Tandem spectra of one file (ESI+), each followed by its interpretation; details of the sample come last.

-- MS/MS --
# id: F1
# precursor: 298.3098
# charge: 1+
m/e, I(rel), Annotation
170.1904, 5, C11H24N+
280.2996, 38, C19H38N+ (H2O lost)
281.3029, 4, 
298.3099, 100, C19H40NO+ (precursor)
Assignment: Ion C19H40NO+, likely [M+H]+ of C19H39NO; structure open. Retention 8.8 min.

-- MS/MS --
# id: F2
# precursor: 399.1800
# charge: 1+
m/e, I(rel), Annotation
105.0336, 27, C7H5O+
123.1169, 14, C9H15+
231.0652, 13, C13H11O4+
243.0651, 37, C14H11O4+
255.0652, 14, C15H11O4+
281.0802, 14, C17H13O4+
363.1595, 100, C23H23O4+ (2 H2O lost)
364.1632, 16, 
381.1702, 36, C23H25O5+ (H2O lost)
399.1802, 41, C23H27O6+ (precursor)
Assignment: Composition C23H27O6+; not identified further. Likely class: Benzene and substituted derivatives. Retention 8.8 min.

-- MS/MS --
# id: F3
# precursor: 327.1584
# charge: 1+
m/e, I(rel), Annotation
81.0700, 8, C6H9+
107.0492, 58, C7H7O+
135.0805, 7, C9H11O+
137.0598, 8, C8H9O2+
147.1169, 16, C11H15+
163.0754, 100, C10H11O2+
164.0831, 17, C10H12O2+•
165.1276, 14, C11H17O+
188.0832, 7, 
203.1067, 21, C13H15O2+
Assignment: Composition C20H23O4+; not identified further. Likely class: Dibenzylbutane lignans. Retention 8.8 min.

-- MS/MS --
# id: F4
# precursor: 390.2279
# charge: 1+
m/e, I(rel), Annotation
72.0811, 58, C4H10N+
114.0914, 100, C6H12NO+
118.0862, 33, C5H12NO2+
142.0863, 25, C7H12NO2+
149.0234, 18, 
160.0970, 24, C7H14NO3+
161.0599, 15, C10H9O2+
163.0756, 10, C10H11O2+
165.1275, 11, 
231.1381, 26, C15H19O2+
Assignment: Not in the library, but it fragments like Berkedrimane A (CC(=O)NC(C(=O)OC1CCC(C)(C)C2CC=C3C(=O)OCC3C12C)C(C)C) offset by -2.0157 = -H2. That gives C22H31NO5 ([M+H]+). The scaffold is a hypothesis. Retention 8.8 min.

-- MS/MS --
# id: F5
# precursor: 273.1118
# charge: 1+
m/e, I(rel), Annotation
119.0492, 6, C8H7O+
135.0804, 56, C9H11O+ from *C(C)c1ccc(OC)cc1
137.0598, 16, C8H9O2+
163.0754, 100, C10H11O2+ from *C(=O)C(C)c1ccc(OC)cc1
164.0788, 6, 
165.0547, 27, C9H9O3+ from *C(C)C(=O)c1ccc(O)cc1O
227.1067, 6, C15H15O2+ (CH2O2 lost)
273.1118, 6, C16H17O4+ (precursor)
Assignment: [M+H]+ of Angolensin (r) (C16H16O4); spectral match. COc1ccc(C(C)C(=O)c2ccc(O)cc2O)cc1. Compound class: Alpha-methyldeoxybenzoin flavonoids. Retention 8.8 min.

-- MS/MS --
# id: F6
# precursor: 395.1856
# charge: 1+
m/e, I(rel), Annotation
93.0699, 84, C7H9+
105.0335, 61, C7H5O+
107.0855, 82, C8H11+
135.1169, 77, C10H15+
183.0291, 40, C8H7O5+
259.0965, 28, C15H15O4+
261.0756, 52, C14H13O5+
301.1064, 65, C17H17O5+ (C7H10 lost)
377.1747, 41, C24H25O4+ (H2O lost)
395.1856, 100, C24H27O5+ (precursor)
Assignment: Composition C24H27O5+; not identified further. Retention 8.8 min.

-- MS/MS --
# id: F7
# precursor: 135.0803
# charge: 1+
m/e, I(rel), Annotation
53.9396, 7, 
71.0295, 5, 
79.0543, 17, C6H7+ (C3H4O lost)
84.9598, 18, 
105.0701, 43, C8H9+ (CH2O lost)
107.0492, 92, C7H7O+ (C2H4 lost)
107.0855, 21, C8H11+ (CO lost)
120.0569, 6, 
126.9550, 25, 
135.0806, 100, C9H11O+ (precursor)
Assignment: Composition C9H11O+; not identified further. Retention 8.8 min.

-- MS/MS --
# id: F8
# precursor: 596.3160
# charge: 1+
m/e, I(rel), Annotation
164.0691, 7, C7H11NNaO2+
212.0884, 14, 
222.1112, 9, C10H17NNaO3+
312.1413, 38, 
335.1578, 35, C15H24N2NaO5+
407.2173, 11, 
411.2104, 16, C18H32N2NaO7+
543.2062, 13, 
544.2163, 2, 
596.3170, 100, C27H47N3NaO10+ (precursor)
Assignment: Ion C27H47N3NaO10+, likely [M+Na]+ of C27H47N3O10; structure open. Likely class: Peptidomimetics. Retention 8.8 min.
Candidates for C27H47N3O10 [M+Na]+, with the chance of each: COC(=O)C(NC(=O)C(C)OC(=O)C(NC(=O)C(OC(=O)C(NC(=O)C(C)O)C(C)C)C(C)C)C(C)C)C(C)C (in silico), p=0.15 | CC(C)CC(NC(=O)C(C)OC(=O)C(NC(=O)C(OC(=O)C(NC(=O)C(C)O)C(C)C)C(C)C)C(C)C)C(=O)O (in silico), p=0.04 | not listed, p=0.81

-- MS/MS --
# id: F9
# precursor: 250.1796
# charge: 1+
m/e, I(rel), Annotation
70.0655, 84, C4H8N+
96.0444, 100, C5H6NO+
97.1012, 19, C7H13+
125.0961, 29, C8H13O+
185.9279, 20, 
203.9380, 30, 
208.9437, 34, 
226.9542, 45, 
227.9385, 15, 
250.1799, 48, C15H24NO2+ (precursor)
Assignment: Composition C15H24NO2+; not identified further. Likely class: Organooxygen compounds. Retention 8.9 min.
Candidates for C15H23NO2 [M+H]+, with the chance of each: 1-(2,3-dihydro-1H-pyrrol-1-yl)-2-methyldec-8-ene-1,3-dione, CC=CCCCCC(=O)C(C)C(=O)N1C=CCC1, p=0.51 | not listed, p=0.49

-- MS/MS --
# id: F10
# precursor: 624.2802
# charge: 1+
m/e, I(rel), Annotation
243.1015, 8, C15H15O3+
271.0960, 5, C16H15O4+
272.1041, 5, 
443.1880, 21, C31H25NO2+•
457.1650, 6, 
471.1813, 13, 
543.2014, 100, C32H31O8+ (C2H11NO2 lost)
544.2051, 22, 
Assignment: Composition C34H42NO10+; not identified further. Retention 8.9 min.

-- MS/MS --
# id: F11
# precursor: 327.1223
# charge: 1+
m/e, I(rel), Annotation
83.0129, 9, C4H3O2+
151.0390, 15, C8H7O3+
243.1015, 61, C15H15O3+ (C4H4O2 lost)
271.0962, 35, C16H15O4+ (C3H4O lost)
273.0753, 26, C15H13O5+ (C4H6 lost)
285.0753, 95, C16H13O5+ (C3H6 lost)
286.0788, 9, 
294.0881, 10, C18H14O4+•
309.1114, 8, C19H17O4+ (H2O lost)
327.1224, 100, C19H19O5+ (precursor)
Assignment: Formula C19H18O5, ion [M+H]+. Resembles Unguinol (CC=C(C)c1cc(O)c(C)c2c1Oc1cc(O)cc(C)c1C(=O)O2) but not peak for peak; possibly an isomer. Compound class: Depsides and depsidones. Retention 8.9 min.

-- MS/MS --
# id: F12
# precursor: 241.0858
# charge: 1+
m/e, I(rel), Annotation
95.0491, 5, 
119.0492, 4, 
121.0285, 100, C7H5O2+
147.0441, 33, C9H7O2+ (C6H6O lost)
195.0805, 13, C14H11O+ (CH2O2 lost)
223.0755, 11, C15H11O2+ (H2O lost)
226.0626, 13, C14H10O3+•
241.0860, 100, C15H13O3+ (precursor)
Assignment: C15H12O3, seen as [M+H]+. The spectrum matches 4'-Hydroxyflavanone, O=C1CC(c2ccc(O)cc2)Oc2ccccc21 (MSI level 2). The spectrum does not separate it from 2',4-Dihydroxychalcone (O=C(C=Cc1ccc(O)cc1)c1ccccc1O). (Phenylpropanoids and polyketides / Flavonoids). Retention 8.9 min.

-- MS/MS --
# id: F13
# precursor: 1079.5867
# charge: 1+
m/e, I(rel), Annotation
68.0498, 8, 
84.0445, 17, C4H6NO+
86.0601, 100, C4H8NO+
100.0757, 20, C5H10NO+
145.0972, 20, C6H13N2O2+
195.0765, 8, C9H11N2O3+
259.1075, 11, C14H15N2O3+
305.1122, 10, 
308.1235, 10, C14H18N3O5+
431.1561, 9, 
Assignment: Pneumocandin A0, C51H82N8O17, [M+H]+, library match (level 2). SMILES OC(C1N=C(O)C2CC(O)CN2C(=O)C(C(C)O)N=C(O)C(N=C(O)CCCCCCCCC(C)CC(C)CC)CC(O)C(O)N=C(O)C2C(O)C(C)CN2C(=O)C(C(O)CC(=N)O)N=C1O)C(O)c1ccc(O)cc1 Chain, branch and double-bond positions are not determined. Belongs to Organic acids and derivatives / Carboxylic acids and derivatives. Retention 8.9 min.

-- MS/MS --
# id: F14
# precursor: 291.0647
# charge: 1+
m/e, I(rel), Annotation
179.0856, 4, 
181.0647, 1, 
191.0853, 1, C15H11+ (C3O4 lost)
207.0806, 5, C15H11O+ (C3O3 lost)
218.0727, 1, 
235.0755, 8, C16H11O2+ (C2O2 lost)
245.0597, 2, C17H9O2+ (CH2O2 lost)
263.0701, 12, C17H11O3+ (CO lost)
264.0733, 1, 
291.0649, 100, C18H11O4+ (precursor)
Assignment: Ion C18H11O4+, likely [M+H]+ of C18H10O4; structure open. Retention 8.9 min.
Candidates for C18H10O4 [M+H]+, with the chance of each: 8-(2-oxochromen-8-yl)chromen-2-one, O=c1ccc2cccc(-c3cccc4ccc(=O)oc34)c2o1, p=0.26 | Lachnanthopyrone, O=C1C(O)=Cc2coc(=O)c3ccc(-c4ccccc4)c1c23, p=0.07 | 7-oxo-3-phenylfuro[3,2-g]chromene-5-carbaldehyde, O=Cc1cc(=O)oc2cc3occ(-c4ccccc4)c3cc12, p=0.05 | not listed, p=0.62

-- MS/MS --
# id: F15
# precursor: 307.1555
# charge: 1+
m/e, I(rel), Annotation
107.0856, 4, C8H11+
111.0441, 4, C6H7O2+
175.0390, 22, C10H7O3+
187.0396, 7, 
189.0551, 4, C11H9O3+
193.0496, 5, C10H9O4+
271.1332, 12, C17H19O3+ (2 H2O lost)
289.1432, 60, C17H21O4+ (H2O lost)
290.1469, 5, 
307.1540, 100, C17H23O5+ (precursor)
Assignment: Ion C17H23O5+, likely [M+H]+ of C17H22O5; structure open. Retention 9.0 min.

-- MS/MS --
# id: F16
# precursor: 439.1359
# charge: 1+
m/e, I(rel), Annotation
55.0547, 4, C4H7+
83.0493, 17, C5H7O+
185.1172, 2, C10H17O3+
193.0836, 3, C9H14NaO3+
207.0991, 9, C10H16NaO3+
238.9951, 22, 
254.0184, 26, C12H7NaO5+•
255.0260, 19, C12H8NaO5+
339.0842, 9, C17H16NaO6+
439.1364, 100, C22H24NaO8+ (precursor)
Assignment: Composition C22H24NaO8+; not identified further. Likely class: Coumarins and derivatives. Retention 9.0 min.

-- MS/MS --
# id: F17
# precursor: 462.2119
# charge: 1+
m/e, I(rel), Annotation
55.0547, 6, C4H7+
83.0492, 28, C5H7O+
167.1067, 14, C10H15O2+
231.0289, 100, C12H7O5+
232.0322, 7, 
233.0444, 12, C12H9O5+
299.0907, 20, C17H15O5+
317.1017, 5, C17H17O6+
399.1441, 8, C22H23O7+ (C2H9NO lost)
Assignment: Ion C24H32NO8+, likely [M+NH4]+ of C24H28O8; structure open. Likely class: Coumarins and derivatives. Retention 9.0 min.
Candidates for C24H28O8 [M+NH4]+, with the chance of each: CC=C(C)C(=O)OC(COc1c2occc2c(OC)c2ccc(=O)oc12)C(C)(C)OCC (in silico), p=0.20 | not listed, p=0.80

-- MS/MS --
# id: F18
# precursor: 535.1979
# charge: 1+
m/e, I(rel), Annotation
95.0491, 43, C6H7O+
157.1013, 22, C12H13+
175.0755, 34, C11H11O2+
185.0961, 47, C13H13O+
203.0704, 35, C12H11O3+
203.1065, 41, C13H15O2+
213.0911, 36, C14H13O2+
231.1016, 69, C14H15O3+
241.0859, 32, C15H13O3+
259.0963, 100, C15H15O4+
Assignment: Composition C30H31O9+; not identified further. Likely class: Naphthopyrans. Retention 9.0 min.

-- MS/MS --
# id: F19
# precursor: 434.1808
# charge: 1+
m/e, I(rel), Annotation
55.0547, 7, C4H7+ from *C(C)=CC
83.0493, 27, C5H7O+ from *C(=O)C(C)=CC
167.1067, 10, C10H15O2+
231.0289, 100, C12H7O5+ from *Oc1c2occc2c(OC)c2ccc(=O)oc12
232.0321, 6, 
233.0443, 10, C12H9O5+ from *Oc1c2occc2c(OC)c2ccc(=O)oc12
299.0907, 14, C17H15O5+
399.1438, 4, 
Assignment: [3-hydroxy-1-(4-methoxy-7-oxofuro[3,2-g]chromen-9-yl)oxy-3-methylbutan-2-yl] (E)-2-methylbut-2-enoate, C22H24O8, [M+NH4]+, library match (level 2). SMILES CC=C(C)C(=O)OC(COc1c2occc2c(OC)c2ccc(=O)oc12)C(C)(C)O A positional isomer or stereoisomer could give the same spectrum. (Phenylpropanoids and polyketides > Coumarins and derivatives). Retention 9.0 min.

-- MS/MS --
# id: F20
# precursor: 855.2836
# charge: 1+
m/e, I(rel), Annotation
83.0493, 7, C5H7O+
207.0992, 5, C10H16NaO3+
238.9950, 9, 
254.0183, 13, C12H7NaO5+•
255.0259, 10, C12H8NaO5+
339.0840, 5, C17H16NaO6+
439.1364, 100, C22H24NaO8+
440.1399, 10, 
Assignment: Composition C44H48NaO16+; not identified further. Likely class: Coumarins and derivatives. Retention 9.0 min.

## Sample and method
MS platform: Q-Exactive plus
Run type: standard
Dose: concentration level 1
Material: NIH standard mixture
Method: MS1 resolution 17K, TOP8
Dataset: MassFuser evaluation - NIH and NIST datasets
